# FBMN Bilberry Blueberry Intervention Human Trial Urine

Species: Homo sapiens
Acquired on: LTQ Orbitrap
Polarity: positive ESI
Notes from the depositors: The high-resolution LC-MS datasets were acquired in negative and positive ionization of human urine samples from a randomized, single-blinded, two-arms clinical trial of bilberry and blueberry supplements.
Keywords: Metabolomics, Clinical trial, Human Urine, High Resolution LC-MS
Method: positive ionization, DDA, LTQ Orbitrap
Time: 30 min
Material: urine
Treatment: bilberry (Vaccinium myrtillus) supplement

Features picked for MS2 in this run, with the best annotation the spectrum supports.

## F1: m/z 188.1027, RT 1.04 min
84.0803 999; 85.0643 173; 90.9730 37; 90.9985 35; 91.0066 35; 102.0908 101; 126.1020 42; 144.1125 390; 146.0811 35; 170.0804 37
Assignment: The ion is C7H14N3O3+.
Possible structures for C7H13N3O3 [M+H]+ (probability): 5-guanidino-3-methyl-2-oxopentanoic acid, CC(CCNC(=N)N)C(=O)C(=O)O, p=0.15 | 6-(diaminomethylideneamino)-2-oxohexanoic acid, NC(N)=NCCCCC(=O)C(=O)O, p=0.11 | other, p=0.74
Assigned peaks: 144.1125 C6H14N3O+ loss of CO2 | 126.1020 C6H12N3+ loss of CH2O3 | 102.0908 C5H12NO+ loss of C2H2N2O2 | 85.0643 C5H9O+ | 84.0803 C5H10N+

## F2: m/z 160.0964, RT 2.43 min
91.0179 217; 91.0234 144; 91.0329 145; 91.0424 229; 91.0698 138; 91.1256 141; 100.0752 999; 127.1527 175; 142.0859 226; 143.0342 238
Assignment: Likely formula C7H13NO3 ([M+H]+, ion C7H14NO3+).
Possible structures for C7H13NO3 [M+H]+ (probability): C2:0 N-Acyl 5-aminovaleric acid, CC(=O)NCCCCC(=O)O, p=0.47 | COC(=O)C1CC(O)CCN1, p=0.03 | other, p=0.50
Assigned peaks: 142.0859 C7H12NO2+ loss of H2O | 100.0752 C5H10NO+ loss of C2H4O2 | 91.0424 C6H5N+•

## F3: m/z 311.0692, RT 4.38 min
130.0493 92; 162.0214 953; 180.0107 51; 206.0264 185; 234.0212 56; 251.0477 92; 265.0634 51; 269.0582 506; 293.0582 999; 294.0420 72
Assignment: Likely formula C13H14N2O5S ([M+H]+, ion C13H15N2O5S+).
Assigned peaks: 294.0420 C13H12NO5S+ loss of NH3 | 293.0582 C13H13N2O4S+ loss of H2O | 269.0582 C11H13N2O4S+ loss of C2H2O | 265.0634 C12H13N2O3S+ loss of CH2O2 | 251.0477 C11H11N2O3S+ loss of C2H4O2 | 234.0212 C11H8NO3S+ loss of C2H7NO2 | 206.0264 C10H8NO2S+ | 180.0107 C8H6NO2S+ | 162.0214 C5H8NO3S+ | 130.0493 C5H8NO3+

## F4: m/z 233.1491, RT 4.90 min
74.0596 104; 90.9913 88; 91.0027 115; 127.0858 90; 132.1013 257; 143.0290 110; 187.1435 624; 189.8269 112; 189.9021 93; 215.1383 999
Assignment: The ion is C10H21N2O4+.
Assigned peaks: 215.1383 C10H19N2O3+ loss of H2O | 187.1435 C9H19N2O2+ loss of CH2O2 | 132.1013 C6H14NO2+ | 127.0858 C6H11N2O+ | 91.0027 C2H3O4+ | 74.0596 C3H8NO+

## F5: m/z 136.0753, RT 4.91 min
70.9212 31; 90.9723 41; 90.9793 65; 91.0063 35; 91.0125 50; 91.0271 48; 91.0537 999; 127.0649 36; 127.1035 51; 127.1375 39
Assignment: The ion is C8H10NO+.
Assigned peaks: 91.0537 C7H7+ loss of CH3NO

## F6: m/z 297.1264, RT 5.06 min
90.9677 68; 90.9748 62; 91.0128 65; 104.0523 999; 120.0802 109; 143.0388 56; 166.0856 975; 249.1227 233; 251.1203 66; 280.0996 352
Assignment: Likely formula C14H20N2O3S ([M+H]+, ion C14H21N2O3S+).
Assigned peaks: 280.0996 C14H18NO3S+ loss of NH3 | 251.1203 C13H19N2OS+ loss of CH2O2 | 249.1227 C13H17N2O3+ loss of CH4S | 166.0856 C9H12NO2+ | 120.0802 C8H10N+ | 104.0523 C4H10NS+

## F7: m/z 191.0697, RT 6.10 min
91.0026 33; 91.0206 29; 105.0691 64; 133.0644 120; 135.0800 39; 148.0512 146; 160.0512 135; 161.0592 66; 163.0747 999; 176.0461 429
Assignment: The ion is C11H11O3+.
Assigned peaks: 176.0461 C10H8O3+• | 163.0747 C10H11O2+ loss of CO | 161.0592 C10H9O2+ loss of CH2O | 160.0512 C10H8O2+• | 148.0512 C9H8O2+• | 133.0644 C9H9O+ loss of C2H2O2 | 105.0691 C8H9+ loss of C3H2O3

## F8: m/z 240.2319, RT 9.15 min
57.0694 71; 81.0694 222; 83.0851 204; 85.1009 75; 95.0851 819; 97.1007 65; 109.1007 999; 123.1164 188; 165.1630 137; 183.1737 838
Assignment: Best ion formula, uncertain: C15H30NO+.
Assigned peaks: 183.1737 C12H23O+ loss of C3H7N | 165.1630 C12H21+ loss of C3H9NO | 123.1164 C9H15+ | 109.1007 C8H13+ | 97.1007 C7H13+ | 95.0851 C7H11+ | 85.1009 C6H13+ | 83.0851 C6H11+ | 81.0694 C6H9+ | 57.0694 C4H9+
